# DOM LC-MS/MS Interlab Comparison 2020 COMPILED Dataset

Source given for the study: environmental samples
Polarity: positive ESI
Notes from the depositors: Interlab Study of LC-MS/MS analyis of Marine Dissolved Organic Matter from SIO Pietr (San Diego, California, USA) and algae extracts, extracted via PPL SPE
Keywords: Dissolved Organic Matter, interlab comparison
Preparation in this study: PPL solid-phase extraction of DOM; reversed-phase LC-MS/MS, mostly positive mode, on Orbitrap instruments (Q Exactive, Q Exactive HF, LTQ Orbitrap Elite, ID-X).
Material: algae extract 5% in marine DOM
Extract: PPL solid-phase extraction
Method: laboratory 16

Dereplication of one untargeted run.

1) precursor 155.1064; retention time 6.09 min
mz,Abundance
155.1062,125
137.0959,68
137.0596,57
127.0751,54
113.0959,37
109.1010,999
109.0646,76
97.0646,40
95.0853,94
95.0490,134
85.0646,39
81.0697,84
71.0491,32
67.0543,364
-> Likely formula C9H14O2 ([M+H]+, ion C9H15O2+).
Possible structures for C9H14O2 [M+H]+ (probability): 5-pent-1-enyloxolan-2-one, CCCC=CC1CCC(=O)O1 0.10; none of these 0.90

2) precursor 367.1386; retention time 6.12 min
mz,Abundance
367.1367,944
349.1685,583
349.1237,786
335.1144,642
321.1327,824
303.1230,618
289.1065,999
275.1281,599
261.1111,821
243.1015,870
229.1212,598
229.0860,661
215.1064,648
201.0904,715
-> Fragment formulas: 321.1327 C17H21O6+, 289.1065 C16H17O5+, 243.1015 C15H15O3+. Likely formula C18H22O8 ([M+H]+, ion C18H23O8+).

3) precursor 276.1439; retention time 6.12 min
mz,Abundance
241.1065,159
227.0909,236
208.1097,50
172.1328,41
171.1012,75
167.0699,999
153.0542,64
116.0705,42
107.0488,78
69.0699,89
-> Fragments: 241.1065 C12H17O5+, 227.0909 C11H15O5+, 167.0699 C9H11O3+. Likely formula C12H18O6 ([M+NH4]+, ion C12H22NO6+).

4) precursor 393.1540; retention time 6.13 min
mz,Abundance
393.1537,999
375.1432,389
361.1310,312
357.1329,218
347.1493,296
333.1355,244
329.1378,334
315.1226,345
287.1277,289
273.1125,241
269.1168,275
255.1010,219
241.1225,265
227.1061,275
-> Main product ions: 375.1432 C20H23O7+, 329.1378 C19H21O5+, 315.1226 C18H19O5+. Likely formula C20H24O8 ([M+H]+, ion C20H25O8+).

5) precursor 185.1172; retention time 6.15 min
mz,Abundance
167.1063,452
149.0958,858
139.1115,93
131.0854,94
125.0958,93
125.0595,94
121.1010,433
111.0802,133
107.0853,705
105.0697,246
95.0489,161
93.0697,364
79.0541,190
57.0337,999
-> Main product ions: 167.1063 C10H15O2+, 149.0958 C10H13O+, 107.0853 C8H11+, 57.0337 C3H5O+. Likely formula C10H16O3 ([M+H]+, ion C10H17O3+).

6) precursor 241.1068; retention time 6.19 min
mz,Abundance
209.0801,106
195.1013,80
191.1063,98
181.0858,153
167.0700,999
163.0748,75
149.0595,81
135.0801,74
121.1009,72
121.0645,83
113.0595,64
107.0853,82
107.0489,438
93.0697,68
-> Assigned ions: 167.0700 C9H11O3+, 107.0489 C7H7O+. The ion is C12H17O5+. May be an in-source fragment of 3.

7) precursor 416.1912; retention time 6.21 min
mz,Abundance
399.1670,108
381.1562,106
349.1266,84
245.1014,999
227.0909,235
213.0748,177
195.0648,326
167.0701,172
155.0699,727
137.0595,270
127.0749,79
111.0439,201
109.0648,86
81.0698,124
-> Assigned ions: 245.1014 C11H17O6+, 195.0648 C10H11O4+, 155.0699 C8H11O3+. Likely formula C19H26O9 ([M+NH4]+, ion C19H30NO9+).

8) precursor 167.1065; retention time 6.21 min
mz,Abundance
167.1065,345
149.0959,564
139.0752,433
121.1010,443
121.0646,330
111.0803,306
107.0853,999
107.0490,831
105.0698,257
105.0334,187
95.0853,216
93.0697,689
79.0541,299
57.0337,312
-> Peaks explained: 107.0853 C8H11+, 107.0490 C7H7O+, 93.0697 C7H9+. The ion is C10H15O2+. May be an in-source fragment of 5.

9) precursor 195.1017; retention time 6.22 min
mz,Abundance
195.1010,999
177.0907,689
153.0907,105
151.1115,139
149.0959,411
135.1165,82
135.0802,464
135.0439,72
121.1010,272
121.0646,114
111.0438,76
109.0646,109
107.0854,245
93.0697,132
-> Main product ions: 177.0907 C11H13O2+, 135.0802 C9H11O+. Likely formula C11H14O3 ([M+H]+, ion C11H15O3+).
Possible structures for C11H14O3 [M+H]+ (probability): Dehydrololiolide, (R)-, CC1(C)CC(=O)CC2(C)OC(=O)C=C12 0.14; none of these 0.86

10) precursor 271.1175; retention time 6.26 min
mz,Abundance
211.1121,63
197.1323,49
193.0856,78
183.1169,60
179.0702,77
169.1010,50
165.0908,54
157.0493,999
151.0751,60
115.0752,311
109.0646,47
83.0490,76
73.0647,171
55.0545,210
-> Main product ions: 157.0493 C7H9O4+, 115.0752 C6H11O2+, 73.0647 C4H9O+, 55.0545 C4H7+. Likely formula C13H18O6 ([M+H]+, ion C13H19O6+).

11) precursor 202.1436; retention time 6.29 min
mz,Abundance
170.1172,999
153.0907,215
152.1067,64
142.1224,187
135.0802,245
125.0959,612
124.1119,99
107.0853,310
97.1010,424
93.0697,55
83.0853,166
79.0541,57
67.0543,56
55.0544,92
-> Peaks explained: 170.1172 C9H16NO2+, 153.0907 C9H13O2+, 135.0802 C9H11O+, 125.0959 C8H13O+, 107.0853 C8H11+, 97.1010 C7H13+. The ion is C10H20NO3+. Class: Fatty Acyls.

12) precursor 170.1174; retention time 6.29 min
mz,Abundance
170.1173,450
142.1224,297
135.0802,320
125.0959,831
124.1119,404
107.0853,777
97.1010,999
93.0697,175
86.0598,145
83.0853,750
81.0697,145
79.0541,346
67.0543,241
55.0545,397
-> Main product ions: 125.0959 C8H13O+, 107.0853 C8H11+, 97.1010 C7H13+. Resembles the [M+H-H2O]+ spectrum of Azelaic acid (O=C(O)CCCCCCCC(=O)O, m/z 171.1016); the precursor differs by +HN -O. That gives C9H16NO2+. The formula is firmer than the structure. Possibly an in-source product of 11.

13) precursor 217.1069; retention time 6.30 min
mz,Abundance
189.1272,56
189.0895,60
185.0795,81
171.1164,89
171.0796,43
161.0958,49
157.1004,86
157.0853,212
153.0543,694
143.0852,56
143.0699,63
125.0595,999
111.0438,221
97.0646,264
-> Fragment formulas: 185.0795 C9H13O4+, 157.0853 C8H13O3+, 153.0543 C8H9O3+, 125.0595 C7H9O2+, 111.0438 C6H7O2+, 97.0646 C6H9O+. Likely formula C10H16O5 ([M+H]+, ion C10H17O5+).
Possible structures for C10H16O5 [M+H]+ (probability): dimethyl 4-oxooctanedioate, COC(=O)CCCC(=O)CCC(=O)OC 0.06; dimethyl 3-acetylhexanedioate, COC(=O)CCC(CC(=O)OC)C(C)=O 0.04; none of these 0.90

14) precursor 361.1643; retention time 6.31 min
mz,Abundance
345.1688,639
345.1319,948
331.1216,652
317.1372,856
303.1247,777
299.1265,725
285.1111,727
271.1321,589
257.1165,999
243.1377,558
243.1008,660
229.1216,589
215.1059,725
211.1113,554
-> Fragment formulas: 345.1319 C19H21O6+, 317.1372 C18H21O5+, 257.1165 C16H17O3+. The ion is C20H25O6+.

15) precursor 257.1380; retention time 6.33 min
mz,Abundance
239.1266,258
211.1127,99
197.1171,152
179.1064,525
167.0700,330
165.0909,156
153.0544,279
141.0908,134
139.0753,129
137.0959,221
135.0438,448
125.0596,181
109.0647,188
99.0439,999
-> Fragments: 239.1266 C13H19O4+, 179.1064 C11H15O2+, 167.0700 C9H11O3+, 153.0544 C8H9O3+, 135.0438 C8H7O2+, 99.0439 C5H7O2+. Likely formula C13H20O5 ([M+H]+, ion C13H21O5+).

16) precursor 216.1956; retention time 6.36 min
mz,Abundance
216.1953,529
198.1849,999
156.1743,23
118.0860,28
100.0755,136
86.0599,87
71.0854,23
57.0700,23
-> Assigned ions: 198.1849 C12H24NO+, 100.0755 C5H10NO+, 86.0599 C4H8NO+. Likely formula C12H25NO2 ([M+H]+, ion C12H26NO2+).

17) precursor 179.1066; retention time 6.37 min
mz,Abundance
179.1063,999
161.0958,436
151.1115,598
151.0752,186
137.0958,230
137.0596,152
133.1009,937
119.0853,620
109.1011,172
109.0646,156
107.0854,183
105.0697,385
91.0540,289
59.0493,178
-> Main product ions: 151.1115 C10H15O+, 133.1009 C10H13+, 119.0853 C9H11+. The ion is C11H15O2+.

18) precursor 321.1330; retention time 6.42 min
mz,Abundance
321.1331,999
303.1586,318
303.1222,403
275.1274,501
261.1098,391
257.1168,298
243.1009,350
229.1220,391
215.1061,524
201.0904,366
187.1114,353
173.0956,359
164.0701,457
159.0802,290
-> Fragments: 303.1222 C17H19O5+, 275.1274 C16H19O4+, 215.1061 C14H15O2+. The ion is C17H21O6+.

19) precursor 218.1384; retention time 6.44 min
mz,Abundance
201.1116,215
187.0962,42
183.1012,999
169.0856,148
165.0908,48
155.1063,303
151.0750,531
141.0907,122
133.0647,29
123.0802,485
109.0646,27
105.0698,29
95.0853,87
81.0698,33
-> Main product ions: 201.1116 C10H17O4+, 183.1012 C10H15O3+, 169.0856 C9H13O3+, 155.1063 C9H15O2+, 151.0750 C9H11O2+, 123.0802 C8H11O+. The ion is C10H20NO4+.

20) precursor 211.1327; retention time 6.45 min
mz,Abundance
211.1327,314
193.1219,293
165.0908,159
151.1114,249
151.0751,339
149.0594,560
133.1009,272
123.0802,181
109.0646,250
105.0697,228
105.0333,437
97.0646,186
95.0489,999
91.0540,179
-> Peaks explained: 193.1219 C12H17O2+, 151.0751 C9H11O2+, 149.0594 C9H9O2+, 133.1009 C10H13+, 105.0333 C7H5O+, 95.0489 C6H7O+. Likely formula C12H18O3 ([M+H]+, ion C12H19O3+).

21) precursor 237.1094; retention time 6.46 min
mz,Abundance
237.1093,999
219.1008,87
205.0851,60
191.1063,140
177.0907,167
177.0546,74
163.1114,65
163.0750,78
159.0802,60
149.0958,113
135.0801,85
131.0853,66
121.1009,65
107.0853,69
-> The ion is C11H18NaO4+. This ion alone may not settle the call.

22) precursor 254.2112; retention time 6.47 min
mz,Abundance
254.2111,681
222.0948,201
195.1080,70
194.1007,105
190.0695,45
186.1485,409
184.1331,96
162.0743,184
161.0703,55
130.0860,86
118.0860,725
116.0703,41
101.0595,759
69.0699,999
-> Fragments: 186.1485 C10H20NO2+, 184.1331 C10H18NO2+, 130.0860 C6H12NO2+, 118.0860 C5H12NO2+, 101.0595 C5H9O2+, 69.0699 C5H9+. The ion is C15H28NO2+.

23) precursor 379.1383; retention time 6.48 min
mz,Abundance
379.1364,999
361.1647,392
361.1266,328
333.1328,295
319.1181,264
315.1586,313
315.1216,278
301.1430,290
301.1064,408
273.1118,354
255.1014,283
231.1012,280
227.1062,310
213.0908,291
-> Main product ions: 361.1266 C19H21O7+, 333.1328 C18H21O6+, 301.1064 C17H17O5+, 273.1118 C16H17O4+, 227.1062 C15H15O2+, 213.0908 C14H13O2+. The ion is C19H23O8+.

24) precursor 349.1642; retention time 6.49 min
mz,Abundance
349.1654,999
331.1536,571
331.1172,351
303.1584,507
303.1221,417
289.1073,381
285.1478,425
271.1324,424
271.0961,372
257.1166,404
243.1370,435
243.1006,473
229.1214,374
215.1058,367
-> Fragments: 331.1536 C19H23O5+, 303.1584 C18H23O4+. The ion is C19H25O6+.

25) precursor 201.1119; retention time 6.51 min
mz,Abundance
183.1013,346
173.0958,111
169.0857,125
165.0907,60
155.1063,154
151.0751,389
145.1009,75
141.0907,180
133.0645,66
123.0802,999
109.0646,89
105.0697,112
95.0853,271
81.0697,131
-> Fragment formulas: 183.1013 C10H15O3+, 151.0751 C9H11O2+, 123.0802 C8H11O+. The ion is C10H17O4+. Co-elutes with 19, which gives this ion as a fragment: possibly formed in the source.

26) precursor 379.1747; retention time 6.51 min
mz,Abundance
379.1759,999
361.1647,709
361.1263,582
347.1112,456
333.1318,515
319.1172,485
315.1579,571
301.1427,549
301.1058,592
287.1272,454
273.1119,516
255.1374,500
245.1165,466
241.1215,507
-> Main product ions: 361.1647 C20H25O6+, 333.1318 C18H21O6+, 315.1579 C19H23O4+, 301.1427 C18H21O4+, 301.1058 C17H17O5+, 273.1119 C16H17O4+. Likely formula C20H26O7 ([M+H]+, ion C20H27O7+).

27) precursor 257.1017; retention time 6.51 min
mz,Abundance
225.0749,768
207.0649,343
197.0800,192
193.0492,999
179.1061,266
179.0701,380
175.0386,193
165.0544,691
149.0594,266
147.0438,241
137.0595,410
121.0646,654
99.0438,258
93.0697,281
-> Assigned ions: 225.0749 C11H13O5+, 193.0492 C10H9O4+, 165.0544 C9H9O3+. Likely formula C12H16O6 ([M+H]+, ion C12H17O6+).

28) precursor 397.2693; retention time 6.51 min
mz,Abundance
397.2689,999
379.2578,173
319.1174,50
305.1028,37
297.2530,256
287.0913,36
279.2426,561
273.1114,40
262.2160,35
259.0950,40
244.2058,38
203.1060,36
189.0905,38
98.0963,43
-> Assigned ions: 379.2578 C21H35N2O4+, 297.2530 C17H33N2O2+, 279.2426 C17H31N2O+. Formula C21H36N2O5 ([M+H]+), rings plus double bonds: 5. No structure assigned.

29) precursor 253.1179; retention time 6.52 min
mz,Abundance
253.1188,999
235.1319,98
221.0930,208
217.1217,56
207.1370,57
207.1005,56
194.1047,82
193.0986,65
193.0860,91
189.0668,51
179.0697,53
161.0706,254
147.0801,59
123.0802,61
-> Peaks explained: 193.0860 C11H13O3+, 161.0706 C9H9N2O+. Likely formula C12H16N2O4 ([M+H]+, ion C12H17N2O4+).

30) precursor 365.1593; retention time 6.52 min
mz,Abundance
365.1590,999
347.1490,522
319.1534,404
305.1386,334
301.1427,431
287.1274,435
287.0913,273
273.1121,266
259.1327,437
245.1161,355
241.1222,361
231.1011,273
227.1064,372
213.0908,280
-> Fragments: 347.1490 C19H23O6+, 301.1427 C18H21O4+, 287.1274 C17H19O4+, 259.1327 C16H19O3+. Likely formula C19H24O7 ([M+H]+, ion C19H25O7+).

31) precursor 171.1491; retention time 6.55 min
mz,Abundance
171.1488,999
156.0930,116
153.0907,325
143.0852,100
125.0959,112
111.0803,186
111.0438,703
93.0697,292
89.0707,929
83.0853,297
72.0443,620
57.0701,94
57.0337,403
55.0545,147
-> Fragment formulas: 89.0707 C3H9N2O+, 72.0443 C3H6NO+, 57.0337 C3H5O+. Likely formula C9H18N2O ([M+H]+, ion C9H19N2O+).

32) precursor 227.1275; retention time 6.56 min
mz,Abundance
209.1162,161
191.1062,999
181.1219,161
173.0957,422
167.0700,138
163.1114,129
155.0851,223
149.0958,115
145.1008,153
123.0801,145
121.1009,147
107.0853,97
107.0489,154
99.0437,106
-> Fragment formulas: 191.1062 C12H15O2+, 181.1219 C11H17O2+, 173.0957 C12H13O+, 155.0851 C12H11+. The ion is C12H19O4+.

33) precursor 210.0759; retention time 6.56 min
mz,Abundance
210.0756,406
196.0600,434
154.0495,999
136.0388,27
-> The ion is C10H12NO4+.
